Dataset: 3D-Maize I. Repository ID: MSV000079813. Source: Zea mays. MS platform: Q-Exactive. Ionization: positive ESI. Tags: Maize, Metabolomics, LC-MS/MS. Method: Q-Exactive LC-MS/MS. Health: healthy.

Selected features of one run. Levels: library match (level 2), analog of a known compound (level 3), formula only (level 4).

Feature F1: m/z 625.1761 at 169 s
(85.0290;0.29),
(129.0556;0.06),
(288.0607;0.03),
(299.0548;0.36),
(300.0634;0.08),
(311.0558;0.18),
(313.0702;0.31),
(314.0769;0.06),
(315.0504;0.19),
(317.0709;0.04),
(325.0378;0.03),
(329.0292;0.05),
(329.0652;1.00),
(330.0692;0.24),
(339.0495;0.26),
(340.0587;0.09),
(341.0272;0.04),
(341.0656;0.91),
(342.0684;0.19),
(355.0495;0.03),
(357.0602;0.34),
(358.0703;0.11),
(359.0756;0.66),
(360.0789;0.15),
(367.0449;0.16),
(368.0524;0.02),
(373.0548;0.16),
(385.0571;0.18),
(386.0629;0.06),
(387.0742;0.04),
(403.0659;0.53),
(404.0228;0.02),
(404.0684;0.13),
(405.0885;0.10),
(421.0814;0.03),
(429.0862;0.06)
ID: The ion is C28H33O16+. Class: Flavonoids.
Peak formulas, by exact mass: 85.0290 C4H5O2+ | 129.0556 C6H9O3+ | 299.0548 C16H11O6+ | 311.0558 C17H11O6+ | 313.0702 C17H13O6+ | 315.0504 C16H11O7+ | 329.0292 C16H9O8+ | 329.0652 C17H13O7+ | 339.0495 C18H11O7+ | 341.0656 C18H13O7+ | 357.0602 C18H13O8+ | 358.0703 C18H14O8+• | 359.0756 C18H15O8+ | 373.0548 C18H13O9+ | 385.0571 C19H13O9+ | 403.0659 C19H15O10+ | 405.0885 C12H21O15+

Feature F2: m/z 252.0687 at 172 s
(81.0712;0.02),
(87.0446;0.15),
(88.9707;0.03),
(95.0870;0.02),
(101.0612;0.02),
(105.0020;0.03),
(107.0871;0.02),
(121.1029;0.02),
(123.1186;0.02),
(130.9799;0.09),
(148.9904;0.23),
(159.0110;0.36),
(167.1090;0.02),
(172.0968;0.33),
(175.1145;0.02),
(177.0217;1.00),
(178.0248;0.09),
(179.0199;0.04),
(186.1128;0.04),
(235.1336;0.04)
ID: Unknown.

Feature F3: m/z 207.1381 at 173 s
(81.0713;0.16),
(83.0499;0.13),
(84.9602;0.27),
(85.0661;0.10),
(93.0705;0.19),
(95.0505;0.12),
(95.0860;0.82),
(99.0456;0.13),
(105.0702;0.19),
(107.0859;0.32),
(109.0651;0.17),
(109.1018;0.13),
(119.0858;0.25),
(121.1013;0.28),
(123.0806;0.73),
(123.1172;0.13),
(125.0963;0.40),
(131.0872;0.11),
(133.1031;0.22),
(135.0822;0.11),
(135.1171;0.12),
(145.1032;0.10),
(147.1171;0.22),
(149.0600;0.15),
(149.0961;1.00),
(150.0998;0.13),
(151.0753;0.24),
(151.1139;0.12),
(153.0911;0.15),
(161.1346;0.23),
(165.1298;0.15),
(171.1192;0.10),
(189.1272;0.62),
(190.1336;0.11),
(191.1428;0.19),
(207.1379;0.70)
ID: The ion is C13H19O2+.
Peak formulas, by exact mass: 83.0499 C5H7O+ loss of C8H12O | 93.0705 C7H9+ loss of C6H10O2 | 95.0860 C7H11+ loss of C6H8O2 | 105.0702 C8H9+ loss of C5H10O2 | 107.0859 C8H11+ loss of C5H8O2 | 109.0651 C7H9O+ loss of C6H10O | 109.1018 C8H13+ loss of C5H6O2 | 119.0858 C9H11+ loss of C4H8O2 | 123.0806 C8H11O+ loss of C5H8O | 125.0963 C8H13O+ loss of C5H6O | 135.1171 C10H15+ loss of C3H4O2 | 147.1171 C11H15+ loss of C2H4O2 | 149.0600 C9H9O2+ loss of C4H10 | 149.0961 C10H13O+ loss of C3H6O | 151.0753 C9H11O2+ loss of C4H8 | 153.0911 C9H13O2+ loss of C4H6 | 189.1272 C13H17O+ loss of H2O | 207.1379 C13H19O2+ (precursor)

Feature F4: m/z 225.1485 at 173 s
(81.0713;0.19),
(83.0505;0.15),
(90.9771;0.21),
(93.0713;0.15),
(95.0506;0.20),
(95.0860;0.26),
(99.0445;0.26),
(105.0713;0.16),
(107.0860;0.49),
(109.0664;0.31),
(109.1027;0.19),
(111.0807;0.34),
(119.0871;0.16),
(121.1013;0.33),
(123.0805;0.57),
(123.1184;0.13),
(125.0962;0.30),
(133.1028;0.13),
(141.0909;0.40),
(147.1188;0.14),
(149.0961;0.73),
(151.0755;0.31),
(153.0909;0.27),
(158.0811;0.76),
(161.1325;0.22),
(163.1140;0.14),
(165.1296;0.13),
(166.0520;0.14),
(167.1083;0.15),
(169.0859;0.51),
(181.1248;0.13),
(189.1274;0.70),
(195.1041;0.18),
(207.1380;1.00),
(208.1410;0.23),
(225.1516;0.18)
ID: Likely formula C13H20O3 ([M+H]+, ion C13H21O3+).
Peak formulas, by exact mass: 95.0860 C7H11+ loss of C6H10O3 | 99.0445 C5H7O2+ loss of C8H14O | 107.0860 C8H11+ loss of C5H10O3 | 111.0807 C7H11O+ loss of C6H10O2 | 123.0805 C8H11O+ loss of C5H10O2 | 125.0962 C8H13O+ loss of C5H8O2 | 141.0909 C8H13O2+ loss of C5H8O | 149.0961 C10H13O+ loss of C3H8O2 | 151.0755 C9H11O2+ loss of C4H10O | 153.0909 C9H13O2+ loss of C4H8O | 161.1325 C12H17+ loss of CH2O2 + H2O | 169.0859 C9H13O3+ loss of C4H8 | 189.1274 C13H17O+ loss of 2 H2O | 207.1380 C13H19O2+ loss of H2O | 225.1516 C13H21O3+ (precursor)

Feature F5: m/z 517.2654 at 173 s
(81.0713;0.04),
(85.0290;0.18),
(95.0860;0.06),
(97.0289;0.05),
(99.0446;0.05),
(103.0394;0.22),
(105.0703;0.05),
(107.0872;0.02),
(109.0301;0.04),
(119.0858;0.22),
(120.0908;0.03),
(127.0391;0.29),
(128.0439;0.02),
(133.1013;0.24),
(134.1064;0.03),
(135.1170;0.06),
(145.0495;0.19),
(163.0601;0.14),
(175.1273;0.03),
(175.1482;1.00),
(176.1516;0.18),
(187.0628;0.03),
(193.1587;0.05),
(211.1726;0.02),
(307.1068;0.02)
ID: The ion is C25H41O11+.
Peak formulas, by exact mass: 85.0290 C4H5O2+ | 95.0860 C7H11+ | 97.0289 C5H5O2+ | 99.0446 C5H7O2+ | 103.0394 C4H7O3+ | 105.0703 C8H9+ | 119.0858 C9H11+ | 127.0391 C6H7O3+ | 133.1013 C10H13+ | 135.1170 C10H15+ | 145.0495 C6H9O4+ | 163.0601 C6H11O5+ | 175.1482 C13H19+ | 193.1587 C13H21O+

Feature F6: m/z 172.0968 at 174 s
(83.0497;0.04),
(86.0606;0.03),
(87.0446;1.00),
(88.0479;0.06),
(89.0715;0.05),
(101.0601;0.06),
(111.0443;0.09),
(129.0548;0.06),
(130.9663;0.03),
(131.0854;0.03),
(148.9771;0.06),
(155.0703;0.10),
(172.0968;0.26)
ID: The ion is C8H14NO3+.
Peak formulas, by exact mass: 83.0497 C5H7O+ loss of C3H7NO2 | 87.0446 C4H7O2+ loss of C4H7NO | 101.0601 C5H9O2+ loss of C3H5NO | 111.0443 C6H7O2+ loss of C2H7NO | 129.0548 C6H9O3+ loss of C2H5N | 155.0703 C8H11O3+ loss of NH3 | 172.0968 C8H14NO3+ (precursor)

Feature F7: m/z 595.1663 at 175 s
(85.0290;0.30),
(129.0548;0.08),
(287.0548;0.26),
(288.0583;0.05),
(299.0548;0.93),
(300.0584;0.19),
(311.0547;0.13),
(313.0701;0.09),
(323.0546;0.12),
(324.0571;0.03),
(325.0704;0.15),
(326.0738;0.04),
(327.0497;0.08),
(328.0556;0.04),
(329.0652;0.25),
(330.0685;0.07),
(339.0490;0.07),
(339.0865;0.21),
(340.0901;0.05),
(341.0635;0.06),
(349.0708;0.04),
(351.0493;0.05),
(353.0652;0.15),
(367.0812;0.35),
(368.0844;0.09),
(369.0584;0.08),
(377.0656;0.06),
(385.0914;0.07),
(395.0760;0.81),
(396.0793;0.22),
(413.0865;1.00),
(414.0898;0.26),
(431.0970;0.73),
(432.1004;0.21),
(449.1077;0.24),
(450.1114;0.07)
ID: The ion is C27H31O15+.
Peak formulas, by exact mass: 85.0290 C4H5O2+ | 129.0548 C6H9O3+ | 287.0548 C15H11O6+ | 299.0548 C16H11O6+ | 311.0547 C17H11O6+ | 313.0701 C17H13O6+ | 323.0546 C18H11O6+ | 325.0704 C18H13O6+ | 327.0497 C17H11O7+ | 329.0652 C17H13O7+ | 339.0865 C19H15O6+ | 353.0652 C19H13O7+ | 367.0812 C20H15O7+ | 385.0914 C20H17O8+ | 413.0865 C21H17O9+ loss of C6H14O6 | 431.0970 C21H19O10+ loss of C6H12O5 | 449.1077 C21H21O11+ loss of C6H10O4

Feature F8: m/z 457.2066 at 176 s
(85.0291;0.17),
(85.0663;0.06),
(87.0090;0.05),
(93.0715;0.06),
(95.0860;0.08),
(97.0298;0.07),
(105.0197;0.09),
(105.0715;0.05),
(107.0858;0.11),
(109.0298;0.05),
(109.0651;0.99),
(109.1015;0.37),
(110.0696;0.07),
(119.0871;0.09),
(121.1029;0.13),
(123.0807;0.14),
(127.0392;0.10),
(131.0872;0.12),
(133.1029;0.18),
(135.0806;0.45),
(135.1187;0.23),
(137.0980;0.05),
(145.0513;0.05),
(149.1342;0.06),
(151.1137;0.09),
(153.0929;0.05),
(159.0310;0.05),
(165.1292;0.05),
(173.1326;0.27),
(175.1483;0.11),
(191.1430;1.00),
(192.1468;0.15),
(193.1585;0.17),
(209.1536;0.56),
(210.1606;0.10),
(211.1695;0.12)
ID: Likely formula C22H32O10 ([M+H]+, ion C22H33O10+).
Peak formulas, by exact mass: 85.0291 C4H5O2+ | 95.0860 C7H11+ | 107.0858 C8H11+ | 109.0651 C7H9O+ | 109.1015 C8H13+ | 123.0807 C8H11O+ | 127.0392 C6H7O3+ | 135.0806 C9H11O+ | 173.1326 C13H17+ | 175.1483 C13H19+ | 191.1430 C13H19O+ | 193.1585 C13H21O+ | 209.1536 C13H21O2+ | 211.1695 C13H23O2+
Candidates for C22H32O10 [M+H]+, with the chance of each: CC1=CC(=O)CC(C)(C)C1C=CC(C)OC1OC(COC(=O)CC(=O)O)C(O)C(O)C1O (in silico) (0.17) | other (0.83)

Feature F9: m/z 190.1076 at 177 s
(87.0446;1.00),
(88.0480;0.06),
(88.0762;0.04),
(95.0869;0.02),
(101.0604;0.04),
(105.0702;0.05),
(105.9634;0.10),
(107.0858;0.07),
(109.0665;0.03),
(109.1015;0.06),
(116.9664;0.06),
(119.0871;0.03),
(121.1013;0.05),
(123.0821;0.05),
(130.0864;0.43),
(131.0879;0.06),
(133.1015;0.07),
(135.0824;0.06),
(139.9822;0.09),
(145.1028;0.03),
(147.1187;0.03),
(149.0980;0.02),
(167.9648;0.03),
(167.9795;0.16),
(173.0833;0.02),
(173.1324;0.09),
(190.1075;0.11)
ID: The ion is C8H16NO4+. Class: Carboxylic acids and derivatives.
Peak formulas, by exact mass: 87.0446 C4H7O2+ loss of C4H9NO2 | 130.0864 C6H12NO2+ loss of C2H4O2 | 190.1075 C8H16NO4+ (precursor)

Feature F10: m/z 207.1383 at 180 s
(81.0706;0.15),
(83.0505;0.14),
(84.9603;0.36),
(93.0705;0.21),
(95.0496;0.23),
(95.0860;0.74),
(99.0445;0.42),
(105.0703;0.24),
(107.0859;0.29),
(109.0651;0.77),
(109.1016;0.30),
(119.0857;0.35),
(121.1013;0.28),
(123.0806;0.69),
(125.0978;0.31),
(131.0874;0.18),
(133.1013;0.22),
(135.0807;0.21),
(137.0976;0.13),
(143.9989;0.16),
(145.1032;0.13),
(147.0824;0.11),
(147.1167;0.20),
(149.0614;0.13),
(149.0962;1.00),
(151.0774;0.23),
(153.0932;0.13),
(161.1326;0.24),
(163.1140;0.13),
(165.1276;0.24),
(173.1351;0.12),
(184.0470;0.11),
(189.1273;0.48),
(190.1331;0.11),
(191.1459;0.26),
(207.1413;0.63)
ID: No annotation.

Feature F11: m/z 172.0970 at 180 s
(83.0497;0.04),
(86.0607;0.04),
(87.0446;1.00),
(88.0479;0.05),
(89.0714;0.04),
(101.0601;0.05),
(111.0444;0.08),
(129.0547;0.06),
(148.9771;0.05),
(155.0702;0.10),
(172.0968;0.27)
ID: The ion is C8H14NO3+.
Peak formulas, by exact mass: 83.0497 C5H7O+ loss of C3H7NO2 | 87.0446 C4H7O2+ loss of C4H7NO | 101.0601 C5H9O2+ loss of C3H5NO | 111.0444 C6H7O2+ loss of C2H7NO | 129.0547 C6H9O3+ loss of C2H5N | 155.0702 C8H11O3+ loss of NH3 | 172.0968 C8H14NO3+ (precursor)

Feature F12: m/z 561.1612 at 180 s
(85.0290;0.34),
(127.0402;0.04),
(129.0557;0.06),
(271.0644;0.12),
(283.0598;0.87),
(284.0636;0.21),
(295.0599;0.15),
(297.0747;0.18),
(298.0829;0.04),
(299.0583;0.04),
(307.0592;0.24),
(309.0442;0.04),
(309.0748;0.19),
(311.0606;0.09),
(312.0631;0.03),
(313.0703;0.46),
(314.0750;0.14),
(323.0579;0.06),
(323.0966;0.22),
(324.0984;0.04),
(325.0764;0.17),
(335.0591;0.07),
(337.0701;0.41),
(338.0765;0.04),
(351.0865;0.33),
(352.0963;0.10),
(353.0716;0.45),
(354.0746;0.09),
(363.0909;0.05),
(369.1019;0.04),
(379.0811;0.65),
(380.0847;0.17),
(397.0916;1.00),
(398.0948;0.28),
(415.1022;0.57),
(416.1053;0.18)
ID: [M+H]+ of C27H28O13: cassiaoccidentalin A, CC1OC(c2c(O)cc3oc(-c4ccc(O)cc4)cc(=O)c3c2O)C(OC2OC(C)C(O)C(O)C2O)C(=O)C1O, or an isomer much like it. Class: Flavonoids.
Peak formulas, by exact mass: 85.0290 C4H5O2+ | 129.0557 C6H9O3+ | 283.0598 C16H11O5+ | 295.0599 C17H11O5+ | 311.0606 C10H15O11+ | 313.0703 C17H13O6+ | 323.0966 C12H19O10+ | 325.0764 C11H17O11+ | 337.0701 C19H13O6+ | 351.0865 C20H15O6+ | 353.0716 C12H17O12+ | 379.0811 C21H15O7+ loss of C6H14O6 | 397.0916 C21H17O8+ loss of C6H12O5 | 415.1022 C21H19O9+ loss of C6H10O4
Candidates for C27H28O13 [M+H]+, with the chance of each: cassiaoccidentalin A, CC1OC(c2c(O)cc3oc(-c4ccc(O)cc4)cc(=O)c3c2O)C(OC2OC(C)C(O)C(O)C2O)C(=O)C1O (0.17) | CC1OC(c2c(O)cc(O)c3c(=O)cc(-c4ccc(O)cc4)oc23)C(OC2OC(C)C(O)C(O)C2O)C(=O)C1O (0.04) | other (0.79)

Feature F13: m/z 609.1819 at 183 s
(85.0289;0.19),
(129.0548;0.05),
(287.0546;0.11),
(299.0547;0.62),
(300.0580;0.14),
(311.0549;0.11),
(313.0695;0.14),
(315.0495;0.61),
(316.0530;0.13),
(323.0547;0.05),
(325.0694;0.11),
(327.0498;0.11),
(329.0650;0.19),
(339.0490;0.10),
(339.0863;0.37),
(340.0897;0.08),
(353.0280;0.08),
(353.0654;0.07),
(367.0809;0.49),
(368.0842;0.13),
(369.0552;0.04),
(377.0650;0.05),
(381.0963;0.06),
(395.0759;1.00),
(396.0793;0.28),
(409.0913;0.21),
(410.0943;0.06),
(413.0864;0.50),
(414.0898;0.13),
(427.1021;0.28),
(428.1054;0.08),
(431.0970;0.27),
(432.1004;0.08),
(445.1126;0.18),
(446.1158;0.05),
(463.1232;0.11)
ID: Tentative: Diosmin (C28H32O15, [M+H]+), C1(C)OC(OCC2OC(Oc3cc(O)c4c(=O)cc(-c5ccc(OC)c(O)c5)oc4c3)C(O)C(O)C2O)C(O)C(O)C1O, or a close isomer. Class: Flavonoids.
Peak formulas, by exact mass: 129.0548 C6H9O3+ | 287.0546 C15H11O6+ | 329.0650 C17H13O7+ | 339.0863 C19H15O6+ | 367.0809 C20H15O7+ | 413.0864 C21H17O9+ loss of C7H16O6 | 431.0970 C21H19O10+ loss of C7H14O5 | 445.1126 C22H21O10+ loss of C6H12O5 | 463.1232 C22H23O11+ loss of C6H10O4

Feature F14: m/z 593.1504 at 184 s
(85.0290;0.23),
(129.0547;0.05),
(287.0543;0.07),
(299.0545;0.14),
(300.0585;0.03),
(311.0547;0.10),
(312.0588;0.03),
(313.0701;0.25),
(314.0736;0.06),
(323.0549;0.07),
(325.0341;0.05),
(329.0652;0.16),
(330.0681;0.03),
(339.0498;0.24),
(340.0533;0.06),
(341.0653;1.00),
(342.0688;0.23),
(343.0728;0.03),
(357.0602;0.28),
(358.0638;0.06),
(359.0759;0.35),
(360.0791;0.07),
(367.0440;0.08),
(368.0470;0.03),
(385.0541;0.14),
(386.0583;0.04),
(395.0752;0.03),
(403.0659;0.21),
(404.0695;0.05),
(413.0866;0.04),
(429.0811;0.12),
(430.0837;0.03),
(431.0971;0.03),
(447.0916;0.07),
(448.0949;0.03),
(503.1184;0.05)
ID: Likely formula C27H28O15 ([M+H]+, ion C27H29O15+). Class: Flavonoids.
Peak formulas, by exact mass: 85.0290 C4H5O2+ | 129.0547 C6H9O3+ | 299.0545 C16H11O6+ | 311.0547 C17H11O6+ | 313.0701 C17H13O6+ | 323.0549 C18H11O6+ | 325.0341 C17H9O7+ | 329.0652 C17H13O7+ | 339.0498 C18H11O7+ | 341.0653 C18H13O7+ | 357.0602 C18H13O8+ | 359.0759 C18H15O8+ | 367.0440 C19H11O8+ | 403.0659 C19H15O10+ loss of C8H14O5 | 413.0866 C21H17O9+ loss of C6H12O6 | 429.0811 C21H17O10+ loss of C6H12O5 | 447.0916 C21H19O11+ loss of C6H10O4 | 503.1184 C24H23O12+ loss of C3H6O3

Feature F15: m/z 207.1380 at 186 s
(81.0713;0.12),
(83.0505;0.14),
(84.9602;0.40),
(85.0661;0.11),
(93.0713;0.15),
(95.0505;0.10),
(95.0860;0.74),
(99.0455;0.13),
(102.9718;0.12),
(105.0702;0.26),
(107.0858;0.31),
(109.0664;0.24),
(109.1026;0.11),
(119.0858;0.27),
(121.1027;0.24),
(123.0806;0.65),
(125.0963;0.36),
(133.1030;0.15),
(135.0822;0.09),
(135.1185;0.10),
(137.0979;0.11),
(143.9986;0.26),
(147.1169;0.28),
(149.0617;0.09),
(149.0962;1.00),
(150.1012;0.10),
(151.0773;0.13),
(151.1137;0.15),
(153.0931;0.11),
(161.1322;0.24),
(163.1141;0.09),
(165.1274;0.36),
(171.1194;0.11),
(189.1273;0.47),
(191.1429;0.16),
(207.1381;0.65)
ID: The ion is C13H19O2+. Possibly formed in the source.
Peak formulas, by exact mass: 95.0860 C7H11+ loss of C6H8O2 | 105.0702 C8H9+ loss of C5H10O2 | 107.0858 C8H11+ loss of C5H8O2 | 119.0858 C9H11+ loss of C4H8O2 | 123.0806 C8H11O+ loss of C5H8O | 125.0963 C8H13O+ loss of C5H6O | 147.1169 C11H15+ loss of C2H4O2 | 149.0962 C10H13O+ loss of C3H6O | 161.1322 C12H17+ loss of CH2O2 | 165.1274 C11H17O+ loss of C2H2O | 189.1273 C13H17O+ loss of H2O | 207.1381 C13H19O2+ (precursor)

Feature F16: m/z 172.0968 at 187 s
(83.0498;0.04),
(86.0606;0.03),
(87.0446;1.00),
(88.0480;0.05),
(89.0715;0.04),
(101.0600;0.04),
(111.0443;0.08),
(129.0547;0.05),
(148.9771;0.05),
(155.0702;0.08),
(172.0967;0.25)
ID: The ion is C8H14NO3+.
Peak formulas, by exact mass: 87.0446 C4H7O2+ loss of C4H7NO | 101.0600 C5H9O2+ loss of C3H5NO | 111.0443 C6H7O2+ loss of C2H7NO | 129.0547 C6H9O3+ loss of C2H5N | 155.0702 C8H11O3+ loss of NH3 | 172.0967 C8H14NO3+ (precursor)

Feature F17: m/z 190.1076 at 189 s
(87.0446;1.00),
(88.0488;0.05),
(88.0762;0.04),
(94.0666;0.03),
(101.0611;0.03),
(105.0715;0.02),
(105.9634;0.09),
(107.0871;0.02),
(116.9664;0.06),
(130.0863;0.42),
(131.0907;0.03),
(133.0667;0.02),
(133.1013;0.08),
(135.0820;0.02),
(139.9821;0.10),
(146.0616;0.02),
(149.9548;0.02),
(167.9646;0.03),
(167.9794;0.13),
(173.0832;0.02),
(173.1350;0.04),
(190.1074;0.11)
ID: The ion is C8H16NO4+. Class: Carboxylic acids and derivatives.
Peak formulas, by exact mass: 87.0446 C4H7O2+ loss of C4H9NO2 | 88.0762 C4H10NO+ loss of C4H6O3 | 130.0863 C6H12NO2+ loss of C2H4O2 | 190.1074 C8H16NO4+ (precursor)

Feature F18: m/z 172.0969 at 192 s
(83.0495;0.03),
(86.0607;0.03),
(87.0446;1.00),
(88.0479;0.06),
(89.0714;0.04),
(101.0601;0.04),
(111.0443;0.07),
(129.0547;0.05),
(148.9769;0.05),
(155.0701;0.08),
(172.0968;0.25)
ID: The ion is C8H14NO3+.
Peak formulas, by exact mass: 87.0446 C4H7O2+ loss of C4H7NO | 101.0601 C5H9O2+ loss of C3H5NO | 111.0443 C6H7O2+ loss of C2H7NO | 129.0547 C6H9O3+ loss of C2H5N | 155.0701 C8H11O3+ loss of NH3 | 172.0968 C8H14NO3+ (precursor)
